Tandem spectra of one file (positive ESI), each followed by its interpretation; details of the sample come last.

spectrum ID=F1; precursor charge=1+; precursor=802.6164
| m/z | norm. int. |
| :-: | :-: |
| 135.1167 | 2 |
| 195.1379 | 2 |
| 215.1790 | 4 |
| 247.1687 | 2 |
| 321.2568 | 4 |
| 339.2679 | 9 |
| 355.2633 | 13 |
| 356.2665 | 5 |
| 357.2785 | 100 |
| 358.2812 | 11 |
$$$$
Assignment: No annotation. Elutes at 399 s.

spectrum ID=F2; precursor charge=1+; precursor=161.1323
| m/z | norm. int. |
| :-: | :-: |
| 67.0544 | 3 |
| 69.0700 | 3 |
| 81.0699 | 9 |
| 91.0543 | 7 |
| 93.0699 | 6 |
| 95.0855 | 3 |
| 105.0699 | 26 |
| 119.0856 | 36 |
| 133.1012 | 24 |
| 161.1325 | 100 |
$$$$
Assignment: Composition C12H17+; not identified further. Elutes at 400 s.
Fragment ions: 161.1325: C12H17+ precursor | 133.1012: C10H13+ loss of C2H4 | 119.0856: C9H11+ loss of C3H6 | 105.0699: C8H9+ loss of C4H8 | 95.0855: C7H11+ loss of C5H6 | 93.0699: C7H9+ loss of C5H8 | 91.0543: C7H7+ loss of C5H10 | 81.0699: C6H9+ loss of C6H8 | 69.0700: C5H9+ loss of C7H8 | 67.0544: C5H7+ loss of C7H10

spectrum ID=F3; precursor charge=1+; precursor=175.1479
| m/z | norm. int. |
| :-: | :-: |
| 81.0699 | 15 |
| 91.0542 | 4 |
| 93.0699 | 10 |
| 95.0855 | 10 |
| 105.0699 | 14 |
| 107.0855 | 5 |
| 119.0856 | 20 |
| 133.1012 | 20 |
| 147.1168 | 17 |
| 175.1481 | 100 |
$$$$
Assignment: Composition C13H19+; not identified further. Elutes at 400 s.
Fragment ions: 175.1481: C13H19+ precursor | 147.1168: C11H15+ loss of C2H4 | 133.1012: C10H13+ loss of C3H6 | 119.0856: C9H11+ loss of C4H8 | 107.0855: C8H11+ loss of C5H8 | 105.0699: C8H9+ loss of C5H10 | 95.0855: C7H11+ loss of C6H8 | 93.0699: C7H9+ loss of C6H10 | 91.0542: C7H7+ loss of C6H12 | 81.0699: C6H9+ loss of C7H10

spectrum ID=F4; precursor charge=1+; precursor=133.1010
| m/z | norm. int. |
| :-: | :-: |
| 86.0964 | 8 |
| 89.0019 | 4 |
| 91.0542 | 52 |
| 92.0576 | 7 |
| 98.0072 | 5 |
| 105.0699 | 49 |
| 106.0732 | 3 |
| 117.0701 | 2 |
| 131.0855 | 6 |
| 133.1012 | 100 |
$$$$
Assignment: Level 4: C10H13+. Possibly an in-source product of F2. Elutes at 400 s.
Fragment ions: 133.1012: C10H13+ precursor | 105.0699: C8H9+ loss of C2H4 | 91.0542: C7H7+ loss of C3H6

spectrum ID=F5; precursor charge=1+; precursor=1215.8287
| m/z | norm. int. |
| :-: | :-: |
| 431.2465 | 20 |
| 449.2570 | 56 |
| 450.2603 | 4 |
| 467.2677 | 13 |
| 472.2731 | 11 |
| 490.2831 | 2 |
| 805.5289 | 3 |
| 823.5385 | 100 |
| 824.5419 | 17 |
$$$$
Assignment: Unassigned. Elutes at 401 s.

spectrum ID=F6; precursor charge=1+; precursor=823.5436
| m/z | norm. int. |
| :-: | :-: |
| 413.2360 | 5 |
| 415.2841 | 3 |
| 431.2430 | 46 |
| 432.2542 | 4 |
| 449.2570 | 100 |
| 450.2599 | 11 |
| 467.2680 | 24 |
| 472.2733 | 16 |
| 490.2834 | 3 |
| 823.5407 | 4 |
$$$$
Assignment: No confident match or formula. Elutes at 401 s.

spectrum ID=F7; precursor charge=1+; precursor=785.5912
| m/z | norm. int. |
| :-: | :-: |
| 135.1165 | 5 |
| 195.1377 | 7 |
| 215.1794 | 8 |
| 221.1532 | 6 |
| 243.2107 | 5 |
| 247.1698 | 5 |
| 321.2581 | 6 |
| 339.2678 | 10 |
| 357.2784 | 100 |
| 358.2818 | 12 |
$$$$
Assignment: Composition C48H81O8+; not identified further. Elutes at 402 s.
Fragment ions: 357.2784: C24H37O2+ | 339.2678: C24H35O+ | 321.2581: C24H33+ | 247.1698: C16H23O2+ | 243.2107: C18H27+ | 221.1532: C14H21O2+ | 215.1794: C16H23+ | 195.1377: C12H19O2+ | 135.1165: C10H15+
Chance of each structure for C24H40O4 [2M+H]+: Deoxycholic acid, CC(CCC(=O)O)C1CCC2C3CCC4CC(O)CCC4(C)C3CC(O)C12C 30% | ChenoDeoxyCholic acid, CC(CCC(=O)O)C1CCC2C3C(O)CC4CC(O)CCC4(C)C3CCC12C 13% | Hyodeoxycholic acid, CC(CCC(=O)O)C1CCC2C3CC(O)C4CC(O)CCC4(C)C3CCC12C 5% | CC(CCC(=O)O)C1CCC2C3CCC4CC(O)CCC4(C)C3C(O)CC12C 4% | 1beta,3alpha-Dihydroxy-5beta-cholan-24-oic Acid, CC(CCC(=O)O)C1CCC2C3CCC4CC(O)CC(O)C4(C)C3CCC12C 3% | none of these 45%

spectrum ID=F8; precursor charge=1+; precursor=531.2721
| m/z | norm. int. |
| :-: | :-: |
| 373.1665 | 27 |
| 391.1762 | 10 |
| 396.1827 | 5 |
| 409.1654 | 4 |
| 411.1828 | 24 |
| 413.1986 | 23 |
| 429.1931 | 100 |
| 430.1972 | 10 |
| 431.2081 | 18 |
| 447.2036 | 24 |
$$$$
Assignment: Unknown. Elutes at 403 s.

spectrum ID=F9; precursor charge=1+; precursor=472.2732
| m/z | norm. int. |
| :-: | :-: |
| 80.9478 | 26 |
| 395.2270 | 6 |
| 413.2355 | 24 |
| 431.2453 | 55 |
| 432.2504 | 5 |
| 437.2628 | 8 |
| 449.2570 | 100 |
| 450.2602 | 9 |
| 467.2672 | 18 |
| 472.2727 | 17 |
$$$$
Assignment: No confident match or formula. Elutes at 405 s.

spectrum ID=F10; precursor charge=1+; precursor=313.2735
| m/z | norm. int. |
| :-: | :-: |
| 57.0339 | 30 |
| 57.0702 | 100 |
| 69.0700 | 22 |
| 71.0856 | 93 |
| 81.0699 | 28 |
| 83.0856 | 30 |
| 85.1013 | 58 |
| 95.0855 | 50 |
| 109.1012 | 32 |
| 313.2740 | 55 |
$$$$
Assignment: Composition C19H37O3+; not identified further. Possibly formed in the source. Elutes at 406 s.
Fragment ions: 313.2740: C19H37O3+ precursor | 109.1012: C8H13+ | 95.0855: C7H11+ | 85.1013: C6H13+ | 83.0856: C6H11+ | 81.0699: C6H9+ | 71.0856: C5H11+ | 69.0700: C5H9+ | 57.0702: C4H9+ | 57.0339: C3H5O+

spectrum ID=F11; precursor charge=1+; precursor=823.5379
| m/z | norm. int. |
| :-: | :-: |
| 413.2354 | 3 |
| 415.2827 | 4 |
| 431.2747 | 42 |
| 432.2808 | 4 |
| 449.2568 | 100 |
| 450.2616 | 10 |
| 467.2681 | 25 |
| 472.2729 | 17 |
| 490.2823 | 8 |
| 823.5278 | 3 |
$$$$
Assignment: Unknown. Elutes at 407 s.

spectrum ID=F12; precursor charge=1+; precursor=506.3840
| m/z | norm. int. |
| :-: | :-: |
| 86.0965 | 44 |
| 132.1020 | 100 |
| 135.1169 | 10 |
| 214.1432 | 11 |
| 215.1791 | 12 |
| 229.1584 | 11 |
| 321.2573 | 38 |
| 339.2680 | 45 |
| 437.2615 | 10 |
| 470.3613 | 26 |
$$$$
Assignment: Ion C30H52NO5+, likely [M+H]+ of C30H51NO5; structure open. Elutes at 409 s.
Fragment ions: 229.1584: C16H21O+ | 215.1791: C16H23+ | 214.1432: C11H20NO3+ | 135.1169: C10H15+ | 132.1020: C6H14NO2+ | 86.0965: C5H12N+
Chance of each structure for C30H51NO5 [M+H]+: leucinodeoxycholic acid, CC(C)CC(NC(=O)CCC(C)C1CCC2C3CCC4CC(O)CCC4(C)C3CC(O)C12C)C(=O)O 49% | Ile-DCA, CCC(C)C(NC(=O)CCC(C)C1CCC2C3CCC4CC(O)CCC4(C)C3CC(O)C12C)C(=O)O 11% | Leucine conjugated chenodeoxycholic acid, CC(C)CC(NC(=O)CCC(C)C1CCC2C3C(O)CC4CC(O)CCC4(C)C3CCC12C)C(=O)O 3% | none of these 37%

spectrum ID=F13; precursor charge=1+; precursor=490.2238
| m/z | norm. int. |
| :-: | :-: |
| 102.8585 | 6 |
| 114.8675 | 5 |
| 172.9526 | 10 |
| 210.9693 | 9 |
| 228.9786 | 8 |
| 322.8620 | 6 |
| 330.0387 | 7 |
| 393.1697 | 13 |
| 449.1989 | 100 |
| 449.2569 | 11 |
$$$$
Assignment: Unknown. Elutes at 416 s.

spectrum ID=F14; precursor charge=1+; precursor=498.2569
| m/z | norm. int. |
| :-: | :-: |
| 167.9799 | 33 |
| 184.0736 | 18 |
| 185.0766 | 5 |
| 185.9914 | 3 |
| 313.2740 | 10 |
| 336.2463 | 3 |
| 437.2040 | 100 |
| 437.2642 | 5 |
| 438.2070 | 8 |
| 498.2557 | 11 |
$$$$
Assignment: Unassigned. Elutes at 416 s.

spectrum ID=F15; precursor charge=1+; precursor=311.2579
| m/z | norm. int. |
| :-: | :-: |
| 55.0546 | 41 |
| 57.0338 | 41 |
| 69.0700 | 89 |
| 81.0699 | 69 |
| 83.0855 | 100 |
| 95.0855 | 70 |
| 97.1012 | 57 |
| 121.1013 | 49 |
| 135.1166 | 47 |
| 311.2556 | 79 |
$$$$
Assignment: Unknown. Elutes at 419 s.

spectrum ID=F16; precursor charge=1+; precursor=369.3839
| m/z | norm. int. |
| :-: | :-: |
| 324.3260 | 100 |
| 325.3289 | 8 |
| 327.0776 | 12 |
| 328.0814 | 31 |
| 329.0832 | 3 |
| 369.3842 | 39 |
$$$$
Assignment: No confident match or formula. Elutes at 422 s.

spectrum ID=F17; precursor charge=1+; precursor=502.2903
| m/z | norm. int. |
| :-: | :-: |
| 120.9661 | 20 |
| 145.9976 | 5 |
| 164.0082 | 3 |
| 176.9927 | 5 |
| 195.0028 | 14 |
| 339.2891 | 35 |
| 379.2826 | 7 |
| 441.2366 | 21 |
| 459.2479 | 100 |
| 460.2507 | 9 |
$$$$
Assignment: Lipid LPE 18:1 (C23H46NO7P, [M+Na]+), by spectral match. Elutes at 426 s.
Fragment ions: 459.2479: C21H41NaO7P+ loss of C2H5N | 441.2366: C21H39NaO6P+ loss of C2H7NO | 379.2826: C21H40NaO4+ loss of C2H6NO3P | 339.2891: C21H39O3+ loss of C2H7NNaO4P | 195.0028: C3H9NaO6P+ | 176.9927: C3H7NaO5P+ | 164.0082: C2H8NNaO4P+ | 145.9976: C2H6NNaO3P+

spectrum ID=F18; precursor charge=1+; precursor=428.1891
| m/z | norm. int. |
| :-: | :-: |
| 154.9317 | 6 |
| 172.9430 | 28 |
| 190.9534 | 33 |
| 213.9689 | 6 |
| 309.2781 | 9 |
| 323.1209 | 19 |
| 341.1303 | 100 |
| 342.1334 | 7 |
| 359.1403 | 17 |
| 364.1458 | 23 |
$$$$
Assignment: No annotation. Elutes at 428 s.

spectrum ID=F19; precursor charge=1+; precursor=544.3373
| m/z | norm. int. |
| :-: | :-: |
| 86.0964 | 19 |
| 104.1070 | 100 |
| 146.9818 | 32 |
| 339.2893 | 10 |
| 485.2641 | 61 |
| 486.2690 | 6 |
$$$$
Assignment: C26H52NO7P, seen as [M+Na]+: LPC 18:1. Elutes at 431 s.
Fragment ions: 485.2641: C23H43NaO7P+ loss of C3H9N | 339.2893: C21H39O3+ | 146.9818: C2H5NaO4P+ | 104.1070: C5H14NO+ | 86.0964: C5H12N+

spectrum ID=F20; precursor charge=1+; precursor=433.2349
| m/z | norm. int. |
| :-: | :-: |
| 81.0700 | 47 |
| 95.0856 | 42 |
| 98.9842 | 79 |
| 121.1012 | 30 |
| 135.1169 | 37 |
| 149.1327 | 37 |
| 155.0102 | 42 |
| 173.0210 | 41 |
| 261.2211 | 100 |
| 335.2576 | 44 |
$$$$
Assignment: Ion C21H38O7P+, likely [M+H]+ of C21H37O7P; structure open. Elutes at 432 s.
Fragment ions: 335.2576: C21H35O3+ loss of H3PO4 | 261.2211: C18H29O+ loss of C3H9O6P | 173.0210: C3H10O6P+ | 155.0102: C3H8O5P+ | 149.1327: C11H17+ | 135.1169: C10H15+ | 121.1012: C9H13+ | 98.9842: H4O4P+ | 95.0856: C7H11+ | 81.0700: C6H9+

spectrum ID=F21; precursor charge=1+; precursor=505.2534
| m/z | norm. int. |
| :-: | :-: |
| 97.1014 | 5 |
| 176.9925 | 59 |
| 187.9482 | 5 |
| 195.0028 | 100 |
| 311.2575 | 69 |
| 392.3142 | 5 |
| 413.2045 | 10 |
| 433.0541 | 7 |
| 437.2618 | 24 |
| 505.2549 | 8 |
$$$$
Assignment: [M+Na]+ of LPG 16:1, C22H43O9P. Elutes at 444 s.
Fragment ions: 505.2549: C22H43NaO9P+ precursor | 311.2575: C19H35O3+ loss of C3H8NaO6P | 195.0028: C3H9NaO6P+ | 176.9925: C3H7NaO5P+ | 97.1014: C7H13+

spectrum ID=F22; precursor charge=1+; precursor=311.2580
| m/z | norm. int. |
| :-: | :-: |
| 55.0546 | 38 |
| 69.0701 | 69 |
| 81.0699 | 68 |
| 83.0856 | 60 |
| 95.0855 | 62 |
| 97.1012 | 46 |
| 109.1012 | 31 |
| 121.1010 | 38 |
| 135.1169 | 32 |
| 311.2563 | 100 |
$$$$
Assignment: Composition C19H35O3+; not identified further. Elutes at 450 s.
Fragment ions: 311.2563: C19H35O3+ precursor | 135.1169: C10H15+ loss of C9H20O3 | 121.1010: C9H13+ loss of C10H22O3 | 109.1012: C8H13+ | 97.1012: C7H13+ | 95.0855: C7H11+ | 83.0856: C6H11+ | 81.0699: C6H9+ | 69.0701: C5H9+ | 55.0546: C4H7+

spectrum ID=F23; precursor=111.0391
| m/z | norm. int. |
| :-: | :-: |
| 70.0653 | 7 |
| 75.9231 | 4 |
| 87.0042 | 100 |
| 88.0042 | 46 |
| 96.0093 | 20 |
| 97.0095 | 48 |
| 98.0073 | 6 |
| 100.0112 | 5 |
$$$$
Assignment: Unknown. Elutes at 461 s.

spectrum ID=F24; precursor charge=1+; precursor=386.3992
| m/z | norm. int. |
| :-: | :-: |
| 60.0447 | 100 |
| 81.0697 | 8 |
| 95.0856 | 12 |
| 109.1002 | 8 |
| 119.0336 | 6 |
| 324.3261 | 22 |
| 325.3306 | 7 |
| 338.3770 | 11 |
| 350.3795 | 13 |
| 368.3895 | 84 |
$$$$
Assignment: Ion C24H52NO2+, likely [M+H]+ of C24H51NO2; structure open. Elutes at 476 s.
Fragment ions: 368.3895: C24H50NO+ loss of H2O | 324.3261: C21H42NO+ loss of C3H10O | 109.1002: C8H13+ | 95.0856: C7H11+ | 81.0697: C6H9+ | 60.0447: C2H6NO+

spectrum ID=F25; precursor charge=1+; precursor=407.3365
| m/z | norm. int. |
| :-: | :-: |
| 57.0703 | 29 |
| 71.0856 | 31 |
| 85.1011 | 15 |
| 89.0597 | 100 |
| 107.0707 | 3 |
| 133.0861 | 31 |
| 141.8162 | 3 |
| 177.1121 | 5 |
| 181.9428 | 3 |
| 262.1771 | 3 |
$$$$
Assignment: C22H46O6, [M+H]+: Laureth-5 or an isomer (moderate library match). CCCCCCCCCCCCOCCOCCOCCOCCOCCO The spectrum does not place double bonds or branches. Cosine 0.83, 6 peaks. Elutes at 487 s.
Fragment ions: 85.1011: C6H13+ | 71.0856: C5H11+ | 57.0703: C4H9+

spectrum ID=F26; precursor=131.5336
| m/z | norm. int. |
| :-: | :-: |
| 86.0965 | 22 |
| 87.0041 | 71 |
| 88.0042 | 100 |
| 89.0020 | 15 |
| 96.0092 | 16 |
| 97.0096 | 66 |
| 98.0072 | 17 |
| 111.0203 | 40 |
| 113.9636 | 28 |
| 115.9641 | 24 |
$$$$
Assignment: No annotation. Elutes at 514 s.

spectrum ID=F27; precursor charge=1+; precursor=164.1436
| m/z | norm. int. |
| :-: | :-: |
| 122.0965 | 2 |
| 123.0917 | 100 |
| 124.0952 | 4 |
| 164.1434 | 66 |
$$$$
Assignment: No confident match or formula. Elutes at 578 s.

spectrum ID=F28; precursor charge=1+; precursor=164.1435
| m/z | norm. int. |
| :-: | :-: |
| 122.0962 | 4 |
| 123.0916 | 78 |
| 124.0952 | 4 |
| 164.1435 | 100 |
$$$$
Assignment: Unassigned. Elutes at 601 s.

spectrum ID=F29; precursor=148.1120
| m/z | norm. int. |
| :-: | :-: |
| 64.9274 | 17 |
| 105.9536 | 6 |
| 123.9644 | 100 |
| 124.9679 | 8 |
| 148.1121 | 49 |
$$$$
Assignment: Unassigned. Elutes at 633 s.

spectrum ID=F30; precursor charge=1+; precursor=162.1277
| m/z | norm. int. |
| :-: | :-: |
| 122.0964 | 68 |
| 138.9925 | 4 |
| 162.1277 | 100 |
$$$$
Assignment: Composition C11H16N+; not identified further. Elutes at 709 s.
Fragment ions: 162.1277: C11H16N+ precursor | 122.0964: C8H12N+ loss of C3H4

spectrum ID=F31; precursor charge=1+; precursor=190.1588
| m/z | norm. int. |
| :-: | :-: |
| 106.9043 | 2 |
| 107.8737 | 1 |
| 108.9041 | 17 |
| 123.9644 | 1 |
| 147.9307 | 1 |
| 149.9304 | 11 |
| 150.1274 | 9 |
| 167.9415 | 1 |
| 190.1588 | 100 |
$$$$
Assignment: No annotation. Elutes at 710 s.

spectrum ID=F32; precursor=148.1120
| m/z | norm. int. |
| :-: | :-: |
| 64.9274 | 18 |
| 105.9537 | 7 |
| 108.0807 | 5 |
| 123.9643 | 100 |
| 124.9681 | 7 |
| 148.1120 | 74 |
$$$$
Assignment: Not annotated. Elutes at 712 s.

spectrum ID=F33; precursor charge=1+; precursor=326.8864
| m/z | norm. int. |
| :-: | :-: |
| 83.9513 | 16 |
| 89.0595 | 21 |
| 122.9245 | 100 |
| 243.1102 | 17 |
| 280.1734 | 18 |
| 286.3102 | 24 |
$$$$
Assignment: No confident match or formula. Elutes at 714 s.

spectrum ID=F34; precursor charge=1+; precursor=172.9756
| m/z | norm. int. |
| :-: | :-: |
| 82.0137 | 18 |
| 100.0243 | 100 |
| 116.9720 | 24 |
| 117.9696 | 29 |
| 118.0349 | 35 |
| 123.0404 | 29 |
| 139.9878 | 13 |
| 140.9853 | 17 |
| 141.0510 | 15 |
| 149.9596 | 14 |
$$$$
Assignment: Not annotated. Elutes at 722 s.

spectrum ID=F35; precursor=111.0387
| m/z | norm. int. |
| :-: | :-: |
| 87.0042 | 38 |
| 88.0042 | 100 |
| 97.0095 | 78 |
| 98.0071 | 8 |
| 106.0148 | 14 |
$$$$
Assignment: Not annotated. Elutes at 723 s.

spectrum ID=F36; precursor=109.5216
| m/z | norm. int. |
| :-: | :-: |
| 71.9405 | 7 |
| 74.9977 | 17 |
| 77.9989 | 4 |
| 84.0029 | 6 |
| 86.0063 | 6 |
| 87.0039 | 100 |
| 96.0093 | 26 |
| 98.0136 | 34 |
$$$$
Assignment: Unknown. Elutes at 723 s.

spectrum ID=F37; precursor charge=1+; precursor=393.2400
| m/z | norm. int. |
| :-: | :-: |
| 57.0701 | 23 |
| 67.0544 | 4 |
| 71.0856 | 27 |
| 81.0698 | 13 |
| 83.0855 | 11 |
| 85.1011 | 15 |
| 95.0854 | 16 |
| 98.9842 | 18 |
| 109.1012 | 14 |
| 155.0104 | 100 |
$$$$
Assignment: Composition C19H38O6P+; not identified further. Elutes at 730 s.
Fragment ions: 155.0104: C3H8O5P+ | 109.1012: C8H13+ | 98.9842: H4O4P+ | 95.0854: C7H11+ | 85.1011: C6H13+ | 83.0855: C6H11+ | 81.0698: C6H9+ | 71.0856: C5H11+ | 67.0544: C5H7+ | 57.0701: C4H9+
Chance of each structure for C19H37O6P [M+H]+: CPA(16:0/0:0), CCCCCCCCCCCCCCCC(=O)OCC1COP(=O)(O)O1 30% | none of these 70%

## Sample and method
Species named by the depositors: Mammalia
Mass spectrometer: Q Exactive
Material: in vitro digested food
Extract: 50% methanol
Method: LC-MS/MS, Q Exactive, DDA
Project: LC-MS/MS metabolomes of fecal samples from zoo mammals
Keywords: Feces
